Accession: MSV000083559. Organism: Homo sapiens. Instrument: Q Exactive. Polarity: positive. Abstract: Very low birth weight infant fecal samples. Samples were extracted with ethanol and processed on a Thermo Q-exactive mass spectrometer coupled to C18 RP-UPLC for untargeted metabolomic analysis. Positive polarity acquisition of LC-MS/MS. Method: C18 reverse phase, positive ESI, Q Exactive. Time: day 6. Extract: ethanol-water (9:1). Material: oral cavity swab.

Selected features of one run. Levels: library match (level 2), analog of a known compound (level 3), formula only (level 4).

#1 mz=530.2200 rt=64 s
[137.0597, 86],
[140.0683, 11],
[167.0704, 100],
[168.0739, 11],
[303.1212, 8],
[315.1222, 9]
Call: Ion C24H36NO12+, likely [M+NH4]+ of C24H32O12; structure open.
Assigned peaks: m/z 137.0597 C8H9O2+; m/z 167.0704 C9H11O3+; m/z 303.1212 C17H19O5+

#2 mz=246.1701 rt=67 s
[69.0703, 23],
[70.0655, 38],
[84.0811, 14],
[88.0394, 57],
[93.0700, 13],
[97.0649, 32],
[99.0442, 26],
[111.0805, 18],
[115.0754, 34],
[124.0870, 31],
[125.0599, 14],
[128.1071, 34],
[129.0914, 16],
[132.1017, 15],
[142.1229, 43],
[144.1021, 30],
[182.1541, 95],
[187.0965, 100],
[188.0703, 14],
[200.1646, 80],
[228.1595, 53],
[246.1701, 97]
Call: The ion is C12H24NO4+.
Assigned peaks: m/z 69.0703 C5H9+; m/z 70.0655 C4H8N+; m/z 84.0811 C5H10N+; m/z 88.0394 C3H6NO2+; m/z 93.0700 C7H9+; m/z 97.0649 C6H9O+; m/z 99.0442 C5H7O2+; m/z 111.0805 C7H11O+; m/z 115.0754 C6H11O2+; m/z 125.0599 C7H9O2+; m/z 128.1071 C7H14NO+; m/z 129.0914 C7H13O2+; m/z 132.1017 C6H14NO2+; m/z 142.1229 C8H16NO+; m/z 144.1021 C7H14NO2+; m/z 182.1541 C11H20NO+; m/z 187.0965 C9H15O4+; m/z 200.1646 C11H22NO2+; m/z 228.1595 C12H22NO3+; m/z 246.1701 C12H24NO4+ (precursor)

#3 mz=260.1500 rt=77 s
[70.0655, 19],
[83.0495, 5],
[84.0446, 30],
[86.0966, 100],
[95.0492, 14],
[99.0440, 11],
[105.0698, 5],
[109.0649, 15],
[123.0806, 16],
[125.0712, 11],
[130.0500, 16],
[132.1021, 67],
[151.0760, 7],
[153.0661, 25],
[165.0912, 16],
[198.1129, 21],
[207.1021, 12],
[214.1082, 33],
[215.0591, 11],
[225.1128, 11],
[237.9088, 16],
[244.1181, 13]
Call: Ion C12H22NO5+, likely [M+H]+ of C12H21NO5; structure open. Class: Carboxylic acids and derivatives.
Assigned peaks: m/z 70.0655 C4H8N+; m/z 83.0495 C5H7O+; m/z 84.0446 C4H6NO+; m/z 86.0966 C5H12N+; m/z 95.0492 C6H7O+; m/z 99.0440 C5H7O2+; m/z 105.0698 C8H9+; m/z 109.0649 C7H9O+; m/z 123.0806 C8H11O+; m/z 130.0500 C5H8NO3+; m/z 132.1021 C6H14NO2+; m/z 151.0760 C9H11O2+; m/z 165.0912 C10H13O2+; m/z 198.1129 C10H16NO3+; m/z 207.1021 C12H15O3+; m/z 214.1082 C10H16NO4+; m/z 225.1128 C12H17O4+; m/z 244.1181 C11H18NO5+

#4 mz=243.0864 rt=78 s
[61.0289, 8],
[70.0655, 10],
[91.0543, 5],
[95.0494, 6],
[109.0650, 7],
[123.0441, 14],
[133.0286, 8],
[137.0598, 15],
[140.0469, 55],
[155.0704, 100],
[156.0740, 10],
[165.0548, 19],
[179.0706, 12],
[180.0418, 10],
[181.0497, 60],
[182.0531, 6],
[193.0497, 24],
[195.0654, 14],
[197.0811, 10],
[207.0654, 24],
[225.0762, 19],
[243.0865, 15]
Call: Formula only (level 4): C11H14O6, [M+H]+.
Assigned peaks: m/z 61.0289 C2H5O2+; m/z 91.0543 C7H7+; m/z 95.0494 C6H7O+; m/z 109.0650 C7H9O+; m/z 123.0441 C7H7O2+; m/z 133.0286 C8H5O2+; m/z 137.0598 C8H9O2+; m/z 140.0469 C7H8O3+•; m/z 155.0704 C8H11O3+; m/z 165.0548 C9H9O3+; m/z 179.0706 C10H11O3+; m/z 181.0497 C9H9O4+; m/z 193.0497 C10H9O4+; m/z 195.0654 C10H11O4+; m/z 197.0811 C10H13O4+; m/z 207.0654 C11H11O4+; m/z 225.0762 C11H13O5+; m/z 243.0865 C11H15O6+ (precursor)

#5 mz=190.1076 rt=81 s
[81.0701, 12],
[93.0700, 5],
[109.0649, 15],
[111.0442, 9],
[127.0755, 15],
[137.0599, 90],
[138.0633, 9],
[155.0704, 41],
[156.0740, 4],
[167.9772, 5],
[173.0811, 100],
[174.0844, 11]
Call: The ion is C8H16NO4+.
Assigned peaks: m/z 81.0701 C6H9+; m/z 93.0700 C7H9+; m/z 109.0649 C7H9O+; m/z 111.0442 C6H7O2+; m/z 127.0755 C7H11O2+; m/z 137.0599 C8H9O2+; m/z 155.0704 C8H11O3+; m/z 173.0811 C8H13O4+

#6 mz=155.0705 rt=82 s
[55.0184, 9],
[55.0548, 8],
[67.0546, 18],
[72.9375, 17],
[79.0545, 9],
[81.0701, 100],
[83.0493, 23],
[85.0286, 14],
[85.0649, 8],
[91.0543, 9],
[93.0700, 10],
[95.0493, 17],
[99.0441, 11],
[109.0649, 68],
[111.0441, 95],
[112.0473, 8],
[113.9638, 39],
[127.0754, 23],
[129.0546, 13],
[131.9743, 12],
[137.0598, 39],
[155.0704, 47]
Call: The ion is C8H11O3+.
Assigned peaks: m/z 55.0184 C3H3O+; m/z 55.0548 C4H7+; m/z 67.0546 C5H7+; m/z 79.0545 C6H7+; m/z 81.0701 C6H9+; m/z 83.0493 C5H7O+; m/z 85.0286 C4H5O2+; m/z 85.0649 C5H9O+; m/z 91.0543 C7H7+; m/z 93.0700 C7H9+; m/z 95.0493 C6H7O+; m/z 99.0441 C5H7O2+; m/z 109.0649 C7H9O+; m/z 111.0441 C6H7O2+; m/z 127.0754 C7H11O2+; m/z 129.0546 C6H9O3+; m/z 137.0598 C8H9O2+; m/z 155.0704 C8H11O3+ (precursor)

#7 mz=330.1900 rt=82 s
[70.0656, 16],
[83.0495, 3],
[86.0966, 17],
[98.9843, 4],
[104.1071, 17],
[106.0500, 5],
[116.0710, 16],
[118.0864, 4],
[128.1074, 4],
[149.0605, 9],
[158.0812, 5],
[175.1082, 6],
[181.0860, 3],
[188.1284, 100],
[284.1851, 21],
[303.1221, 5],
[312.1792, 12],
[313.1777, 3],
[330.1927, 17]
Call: Best ion formula, uncertain: C16H28NO6+.
Assigned peaks: m/z 70.0656 C4H8N+; m/z 86.0966 C5H12N+; m/z 104.1071 C5H14NO+; m/z 106.0500 C3H8NO3+; m/z 116.0710 C5H10NO2+; m/z 128.1074 C7H14NO+; m/z 149.0605 C9H9O2+; m/z 158.0812 C7H12NO3+; m/z 188.1284 C9H18NO3+; m/z 284.1851 C15H26NO4+; m/z 312.1792 C16H26NO5+; m/z 330.1927 C16H28NO6+ (precursor)

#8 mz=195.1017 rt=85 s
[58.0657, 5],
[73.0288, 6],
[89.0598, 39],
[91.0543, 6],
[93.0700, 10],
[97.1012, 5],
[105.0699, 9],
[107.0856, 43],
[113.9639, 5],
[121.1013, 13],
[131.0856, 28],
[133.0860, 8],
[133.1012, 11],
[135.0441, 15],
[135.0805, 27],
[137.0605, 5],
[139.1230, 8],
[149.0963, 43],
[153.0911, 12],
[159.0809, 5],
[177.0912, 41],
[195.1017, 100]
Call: The ion is C11H15O3+.
Assigned peaks: m/z 73.0288 C3H5O2+; m/z 91.0543 C7H7+; m/z 93.0700 C7H9+; m/z 97.1012 C7H13+; m/z 105.0699 C8H9+; m/z 107.0856 C8H11+; m/z 121.1013 C9H13+; m/z 131.0856 C10H11+; m/z 133.1012 C10H13+; m/z 135.0441 C8H7O2+; m/z 135.0805 C9H11O+; m/z 137.0605 C8H9O2+; m/z 149.0963 C10H13O+; m/z 153.0911 C9H13O2+; m/z 159.0809 C11H11O+; m/z 177.0912 C11H13O2+; m/z 195.1017 C11H15O3+ (precursor)

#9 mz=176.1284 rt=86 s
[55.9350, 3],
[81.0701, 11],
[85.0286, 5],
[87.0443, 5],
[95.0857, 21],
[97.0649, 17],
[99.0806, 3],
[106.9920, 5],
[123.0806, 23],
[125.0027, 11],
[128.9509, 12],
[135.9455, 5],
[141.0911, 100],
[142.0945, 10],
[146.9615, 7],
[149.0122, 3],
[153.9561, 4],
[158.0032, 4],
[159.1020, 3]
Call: Ion C8H18NO3+, likely [M+NH4]+ of C8H14O3; structure open.
Assigned peaks: m/z 81.0701 C6H9+; m/z 85.0286 C4H5O2+; m/z 87.0443 C4H7O2+; m/z 95.0857 C7H11+; m/z 97.0649 C6H9O+; m/z 123.0806 C8H11O+; m/z 141.0911 C8H13O2+
Chance of each structure for C8H14O3 [M+NH4]+: 5-ethyl-5-[(1R)-1-hydroxyethyl]oxolan-2-one, CCC1(C(C)O)CCC(=O)O1, p=0.05; 4-ethyl-5-oxohexanoic acid, CCC(CCC(=O)O)C(C)=O, p=0.05; 6-(1-hydroxyethyl)-5-methyloxan-2-one, CC(O)C1OC(=O)CCC1C, p=0.04; something else, p=0.86

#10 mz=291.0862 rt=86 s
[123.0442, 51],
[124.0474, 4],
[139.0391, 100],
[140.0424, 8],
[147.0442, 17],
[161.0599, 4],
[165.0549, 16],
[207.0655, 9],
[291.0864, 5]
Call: epicatechin, C15H14O6, [M+H]+, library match (level 2). SMILES c1c(O)cc(O)c2c1OC(c1ccc(O)c(O)c1)C(O)C2 Could also be 3`,4,4`,5,7-Pentahydroxyflavan (Oc1cc(O)c2c(c1)OC(c1ccc(O)c(O)c1)CC2O). Compound class: Phenylpropanoids and polyketides > Flavonoids.
Assigned peaks: m/z 123.0442 C7H7O2+; m/z 139.0391 C7H7O3+; m/z 147.0442 C9H7O2+; m/z 161.0599 C10H9O2+; m/z 165.0549 C9H9O3+; m/z 207.0655 C11H11O4+; m/z 291.0864 C15H15O6+ (precursor)

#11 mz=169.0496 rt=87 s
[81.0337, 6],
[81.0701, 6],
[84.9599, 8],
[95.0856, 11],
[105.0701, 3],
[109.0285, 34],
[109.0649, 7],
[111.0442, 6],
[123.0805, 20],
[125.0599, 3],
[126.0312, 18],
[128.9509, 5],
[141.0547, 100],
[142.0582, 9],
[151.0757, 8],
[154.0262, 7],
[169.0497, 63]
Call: Ion C8H9O4+, likely [M+H]+ of C8H8O4; structure open.
Assigned peaks: m/z 81.0337 C5H5O+; m/z 81.0701 C6H9+; m/z 109.0285 C6H5O2+; m/z 111.0442 C6H7O2+; m/z 126.0312 C6H6O3+•; m/z 141.0547 C7H9O3+; m/z 169.0497 C8H9O4+ (precursor)
Chance of each structure for C8H8O4 [M+H]+: 2,6-Dimethoxyquinone, COC1=CC(=O)C=C(OC)C1=O, p=0.18; 2,5-Dimethoxy-1,4-benzoquinone, COC1=CC(=O)C(OC)=CC1=O, p=0.14; 4,5-dimethoxycyclohexa-3,5-diene-1,2-dione, COC1=CC(=O)C(=O)C=C1OC, p=0.05; 3,5-dimethoxycyclohexa-3,5-diene-1,2-dione, COC1=CC(=O)C(=O)C(OC)=C1, p=0.04; something else, p=0.59

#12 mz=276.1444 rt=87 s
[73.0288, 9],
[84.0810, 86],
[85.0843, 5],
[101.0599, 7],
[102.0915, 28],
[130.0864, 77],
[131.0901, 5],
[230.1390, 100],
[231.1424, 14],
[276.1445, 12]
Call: Ion C12H22NO6+, likely [M+H]+ of C12H21NO6; structure open. Class: Carboxylic acids and derivatives.
Assigned peaks: m/z 73.0288 C3H5O2+; m/z 84.0810 C5H10N+; m/z 101.0599 C5H9O2+; m/z 102.0915 C5H12NO+; m/z 130.0864 C6H12NO2+; m/z 230.1390 C11H20NO4+; m/z 276.1445 C12H22NO6+ (precursor)

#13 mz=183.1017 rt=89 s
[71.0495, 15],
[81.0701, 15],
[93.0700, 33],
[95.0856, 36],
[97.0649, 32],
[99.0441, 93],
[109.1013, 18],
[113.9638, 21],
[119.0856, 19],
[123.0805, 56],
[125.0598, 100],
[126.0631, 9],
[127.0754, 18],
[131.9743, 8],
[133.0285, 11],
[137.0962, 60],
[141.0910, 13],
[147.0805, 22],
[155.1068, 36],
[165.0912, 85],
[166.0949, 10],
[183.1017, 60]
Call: The ion is C10H15O3+.
Assigned peaks: m/z 71.0495 C4H7O+; m/z 81.0701 C6H9+; m/z 93.0700 C7H9+; m/z 95.0856 C7H11+; m/z 97.0649 C6H9O+; m/z 99.0441 C5H7O2+; m/z 109.1013 C8H13+; m/z 119.0856 C9H11+; m/z 123.0805 C8H11O+; m/z 125.0598 C7H9O2+; m/z 127.0754 C7H11O2+; m/z 137.0962 C9H13O+; m/z 141.0910 C8H13O2+; m/z 147.0805 C10H11O+; m/z 155.1068 C9H15O2+; m/z 165.0912 C10H13O2+; m/z 183.1017 C10H15O3+ (precursor)

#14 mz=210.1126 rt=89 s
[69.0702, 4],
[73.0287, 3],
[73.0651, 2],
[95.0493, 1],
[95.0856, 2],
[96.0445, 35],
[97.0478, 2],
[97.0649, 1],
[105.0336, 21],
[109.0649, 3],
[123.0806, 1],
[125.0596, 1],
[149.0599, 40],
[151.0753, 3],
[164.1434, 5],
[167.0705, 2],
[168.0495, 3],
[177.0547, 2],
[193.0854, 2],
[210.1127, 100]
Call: The ion is C11H16NO3+.
Assigned peaks: m/z 69.0702 C5H9+; m/z 73.0287 C3H5O2+; m/z 73.0651 C4H9O+; m/z 96.0445 C5H6NO+; m/z 105.0336 C7H5O+; m/z 109.0649 C7H9O+; m/z 149.0599 C9H9O2+; m/z 151.0753 C9H11O2+; m/z 167.0705 C9H11O3+; m/z 193.0854 C11H13O3+; m/z 210.1127 C11H16NO3+ (precursor)

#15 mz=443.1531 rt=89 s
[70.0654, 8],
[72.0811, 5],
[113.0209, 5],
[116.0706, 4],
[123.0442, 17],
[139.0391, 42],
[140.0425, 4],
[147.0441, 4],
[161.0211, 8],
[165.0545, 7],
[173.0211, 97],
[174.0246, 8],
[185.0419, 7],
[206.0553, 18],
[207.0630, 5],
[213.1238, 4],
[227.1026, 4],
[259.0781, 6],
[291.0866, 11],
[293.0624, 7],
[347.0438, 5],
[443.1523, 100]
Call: Ion C18H28NaO11+, likely [M+Na]+ of C18H28O11; structure open.
Assigned peaks: m/z 113.0209 C3H6NaO3+; m/z 123.0442 C7H7O2+; m/z 139.0391 C7H7O3+; m/z 161.0211 C7H6NaO3+; m/z 165.0545 C9H9O3+; m/z 173.0211 C8H6NaO3+; m/z 185.0419 C6H10NaO5+; m/z 206.0553 C9H11NaO4+•; m/z 207.0630 C9H12NaO4+; m/z 213.1238 C13H18NaO+; m/z 259.0781 C9H16NaO7+; m/z 291.0866 C15H15O6+; m/z 293.0624 C12H14NaO7+; m/z 443.1523 C18H28NaO11+ (precursor)

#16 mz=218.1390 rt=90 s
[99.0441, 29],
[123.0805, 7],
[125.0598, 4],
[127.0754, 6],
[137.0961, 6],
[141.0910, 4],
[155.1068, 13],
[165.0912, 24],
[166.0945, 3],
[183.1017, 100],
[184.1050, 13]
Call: Ion C10H20NO4+, likely [M+NH4]+ of C10H16O4; structure open.
Assigned peaks: m/z 99.0441 C5H7O2+; m/z 123.0805 C8H11O+; m/z 127.0754 C7H11O2+; m/z 137.0961 C9H13O+; m/z 141.0910 C8H13O2+; m/z 155.1068 C9H15O2+; m/z 165.0912 C10H13O2+; m/z 183.1017 C10H15O3+
Chance of each structure for C10H16O4 [M+NH4]+: 6,9-dioxo-decanoic acid, CC(=O)CCC(=O)CCCCC(=O)O, p=0.18; something else, p=0.82

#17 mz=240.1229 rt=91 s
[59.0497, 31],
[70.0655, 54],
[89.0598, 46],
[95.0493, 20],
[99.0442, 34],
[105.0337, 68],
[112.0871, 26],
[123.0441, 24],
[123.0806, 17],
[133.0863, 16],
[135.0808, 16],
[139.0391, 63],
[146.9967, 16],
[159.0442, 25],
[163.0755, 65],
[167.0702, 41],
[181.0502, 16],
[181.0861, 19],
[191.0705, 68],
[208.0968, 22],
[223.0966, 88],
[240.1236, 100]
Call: The ion is C12H18NO4+.
Assigned peaks: m/z 59.0497 C3H7O+; m/z 70.0655 C4H8N+; m/z 89.0598 C4H9O2+; m/z 95.0493 C6H7O+; m/z 99.0442 C5H7O2+; m/z 105.0337 C7H5O+; m/z 123.0441 C7H7O2+; m/z 123.0806 C8H11O+; m/z 133.0863 C6H13O3+; m/z 135.0808 C9H11O+; m/z 139.0391 C7H7O3+; m/z 159.0442 C10H7O2+; m/z 163.0755 C10H11O2+; m/z 167.0702 C9H11O3+; m/z 181.0502 C9H9O4+; m/z 181.0861 C10H13O3+; m/z 191.0705 C11H11O3+; m/z 208.0968 C11H14NO3+; m/z 223.0966 C12H15O4+; m/z 240.1236 C12H18NO4+ (precursor)

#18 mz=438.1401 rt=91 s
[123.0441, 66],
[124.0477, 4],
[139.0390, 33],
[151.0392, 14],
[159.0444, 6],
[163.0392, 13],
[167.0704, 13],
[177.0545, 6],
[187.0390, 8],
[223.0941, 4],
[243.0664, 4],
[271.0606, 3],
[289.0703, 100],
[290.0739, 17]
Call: Ion C20H24NO10+, likely [M+NH4]+ of C20H20O10; structure open. Class: Flavonoids.
Assigned peaks: m/z 123.0441 C7H7O2+; m/z 139.0390 C7H7O3+; m/z 151.0392 C8H7O3+; m/z 159.0444 C10H7O2+; m/z 163.0392 C9H7O3+; m/z 167.0704 C9H11O3+; m/z 177.0545 C10H9O3+; m/z 187.0390 C11H7O3+; m/z 289.0703 C15H13O6+

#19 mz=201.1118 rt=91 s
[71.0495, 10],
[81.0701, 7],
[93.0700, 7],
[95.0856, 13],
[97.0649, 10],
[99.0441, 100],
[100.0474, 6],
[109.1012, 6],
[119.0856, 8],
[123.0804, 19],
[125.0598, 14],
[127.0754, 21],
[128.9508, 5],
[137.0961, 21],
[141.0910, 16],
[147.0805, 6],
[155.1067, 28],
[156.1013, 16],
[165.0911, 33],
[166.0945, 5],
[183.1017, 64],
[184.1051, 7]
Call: The ion is C10H17O4+.
Assigned peaks: m/z 71.0495 C4H7O+; m/z 81.0701 C6H9+; m/z 93.0700 C7H9+; m/z 95.0856 C7H11+; m/z 97.0649 C6H9O+; m/z 99.0441 C5H7O2+; m/z 109.1012 C8H13+; m/z 119.0856 C9H11+; m/z 123.0804 C8H11O+; m/z 125.0598 C7H9O2+; m/z 127.0754 C7H11O2+; m/z 137.0961 C9H13O+; m/z 141.0910 C8H13O2+; m/z 147.0805 C10H11O+; m/z 155.1067 C9H15O2+; m/z 165.0911 C10H13O2+; m/z 183.1017 C10H15O3+

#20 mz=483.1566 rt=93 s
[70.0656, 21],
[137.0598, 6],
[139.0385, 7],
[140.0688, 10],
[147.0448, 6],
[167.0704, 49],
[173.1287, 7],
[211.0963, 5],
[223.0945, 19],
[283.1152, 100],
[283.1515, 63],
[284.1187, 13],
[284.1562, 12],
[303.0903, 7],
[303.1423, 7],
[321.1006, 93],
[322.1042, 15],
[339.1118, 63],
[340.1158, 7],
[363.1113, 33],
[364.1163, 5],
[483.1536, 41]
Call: Unassigned.

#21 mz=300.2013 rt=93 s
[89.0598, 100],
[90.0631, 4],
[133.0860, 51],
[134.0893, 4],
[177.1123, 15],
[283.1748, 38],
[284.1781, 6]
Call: Hexaethylene glycol, OCCOCCOCCOCCOCCOCCO; C12H26O7, [M+NH4]+. No standard was run. Class: Organooxygen compounds.
Assigned peaks: m/z 89.0598 C4H9O2+ (piece *CCOCCO); m/z 133.0860 C6H13O3+ (piece *CCOCCOCCO); m/z 283.1748 C12H27O7+
Chance of each structure for C12H26O7 [M+NH4]+: Hexaethylene glycol, OCCOCCOCCOCCOCCOCCO, p=0.94; something else, p=0.06

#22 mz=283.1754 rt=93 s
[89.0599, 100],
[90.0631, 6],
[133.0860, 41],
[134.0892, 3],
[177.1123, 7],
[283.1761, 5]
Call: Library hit: Hexaethylene glycol; C12H26O7; [M+H]+; OCCOCCOCCOCCOCCOCCO. Regioisomers cannot be ruled out by MS2. Class: Organic oxygen compounds / Organooxygen compounds. May be an in-source fragment of 21.
Assigned peaks: m/z 89.0599 C4H9O2+ (piece *CCOCCO); m/z 133.0860 C6H13O3+ (piece *CCOCCOCCO); m/z 177.1123 C8H17O4+ (piece *CCOCCOCCOCCO); m/z 283.1761 C12H27O7+ (precursor)

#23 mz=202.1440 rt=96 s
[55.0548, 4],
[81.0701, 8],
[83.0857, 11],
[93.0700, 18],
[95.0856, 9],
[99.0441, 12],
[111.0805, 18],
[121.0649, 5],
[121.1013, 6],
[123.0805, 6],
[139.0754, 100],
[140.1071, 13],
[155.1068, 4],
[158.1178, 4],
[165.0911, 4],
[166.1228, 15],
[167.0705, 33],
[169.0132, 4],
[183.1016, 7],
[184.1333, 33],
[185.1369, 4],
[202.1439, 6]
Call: The ion is C10H20NO3+.
Assigned peaks: m/z 81.0701 C6H9+; m/z 83.0857 C6H11+; m/z 93.0700 C7H9+; m/z 95.0856 C7H11+; m/z 99.0441 C5H7O2+; m/z 111.0805 C7H11O+; m/z 121.0649 C8H9O+; m/z 121.1013 C9H13+; m/z 123.0805 C8H11O+; m/z 139.0754 C8H11O2+; m/z 166.1228 C10H16NO+; m/z 184.1333 C10H18NO2+; m/z 202.1439 C10H20NO3+ (precursor)

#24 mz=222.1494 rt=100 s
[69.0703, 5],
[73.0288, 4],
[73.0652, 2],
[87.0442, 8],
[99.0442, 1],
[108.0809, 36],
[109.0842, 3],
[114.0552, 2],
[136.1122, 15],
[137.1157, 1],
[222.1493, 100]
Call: The ion is C13H20NO2+.
Assigned peaks: m/z 69.0703 C5H9+; m/z 73.0288 C3H5O2+; m/z 73.0652 C4H9O+; m/z 87.0442 C4H7O2+; m/z 108.0809 C7H10N+; m/z 114.0552 C5H8NO2+; m/z 136.1122 C9H14N+; m/z 222.1493 C13H20NO2+ (precursor)

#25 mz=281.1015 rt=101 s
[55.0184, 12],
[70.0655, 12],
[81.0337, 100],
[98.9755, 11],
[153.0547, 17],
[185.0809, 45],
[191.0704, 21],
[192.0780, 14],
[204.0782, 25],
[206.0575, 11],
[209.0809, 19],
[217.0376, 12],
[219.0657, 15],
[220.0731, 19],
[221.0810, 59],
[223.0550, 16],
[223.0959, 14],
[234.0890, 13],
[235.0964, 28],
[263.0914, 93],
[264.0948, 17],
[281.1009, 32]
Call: Precursor ion composition C14H17O6+; no structure assigned.
Assigned peaks: m/z 55.0184 C3H3O+; m/z 81.0337 C5H5O+; m/z 153.0547 C8H9O3+; m/z 185.0809 C9H13O4+; m/z 191.0704 C11H11O3+; m/z 192.0780 C11H12O3+•; m/z 204.0782 C12H12O3+•; m/z 206.0575 C11H10O4+•; m/z 209.0809 C11H13O4+; m/z 219.0657 C12H11O4+; m/z 220.0731 C12H12O4+•; m/z 221.0810 C12H13O4+; m/z 223.0959 C12H15O4+; m/z 234.0890 C13H14O4+•; m/z 235.0964 C13H15O4+; m/z 263.0914 C14H15O5+; m/z 281.1009 C14H17O6+ (precursor)
